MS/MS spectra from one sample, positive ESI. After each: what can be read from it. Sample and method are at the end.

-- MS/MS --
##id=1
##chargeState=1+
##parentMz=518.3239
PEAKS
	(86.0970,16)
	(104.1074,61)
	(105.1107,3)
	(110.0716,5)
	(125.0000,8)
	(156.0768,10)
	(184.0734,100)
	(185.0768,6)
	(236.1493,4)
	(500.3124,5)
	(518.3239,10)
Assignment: LPC 18:3, C26H48NO7P, [M+H]+; lysophosphatidylcholine by its class-specific fragments. It comes off at 4.9 min.
Peak formulas, by exact mass: 518.3239: C26H49NO7P+ (precursor) | 184.0734: C5H15NO4P+ | 125.0000: C2H6O4P+ | 104.1074: C5H14NO+ | 86.0970: C5H12N+

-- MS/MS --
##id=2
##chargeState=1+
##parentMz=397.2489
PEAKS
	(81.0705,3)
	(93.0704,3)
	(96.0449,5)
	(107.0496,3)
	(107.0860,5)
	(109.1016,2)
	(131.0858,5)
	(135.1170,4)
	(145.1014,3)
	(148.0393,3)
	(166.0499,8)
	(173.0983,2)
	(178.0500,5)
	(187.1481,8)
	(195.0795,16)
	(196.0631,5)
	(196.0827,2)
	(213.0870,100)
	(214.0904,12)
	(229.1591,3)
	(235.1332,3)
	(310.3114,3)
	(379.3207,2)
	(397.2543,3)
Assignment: No confident match or formula. It comes off at 5.1 min.

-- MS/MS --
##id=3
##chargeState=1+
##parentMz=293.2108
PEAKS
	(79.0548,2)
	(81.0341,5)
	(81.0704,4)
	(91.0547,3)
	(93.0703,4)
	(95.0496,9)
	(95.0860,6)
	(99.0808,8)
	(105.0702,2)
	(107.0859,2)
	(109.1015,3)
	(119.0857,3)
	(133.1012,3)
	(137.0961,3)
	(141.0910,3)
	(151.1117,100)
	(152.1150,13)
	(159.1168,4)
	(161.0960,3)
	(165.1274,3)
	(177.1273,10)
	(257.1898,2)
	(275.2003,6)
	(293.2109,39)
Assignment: Ion formula C18H29O3+; adduct and structure open. (p = 1.00). It comes off at 5.1 min.
Peak formulas, by exact mass: 293.2109: C18H29O3+ (precursor) | 275.2003: C18H27O2+ loss of H2O | 177.1273: C12H17O+ loss of C6H12O2 | 151.1117: C10H15O+ loss of C8H14O2 | 99.0808: C6H11O+ loss of C12H18O2 | 95.0860: C7H11+ loss of C11H18O3 | 95.0496: C6H7O+ loss of C12H22O2 | 93.0703: C7H9+ | 81.0341: C5H5O+

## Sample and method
Organism or sample type: Zea mays
Acquired on: Q-Exactive
Sample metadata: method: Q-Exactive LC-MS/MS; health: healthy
Title: 3D-Maize I
Keywords: Maize, Metabolomics, LC-MS/MS
MassIVE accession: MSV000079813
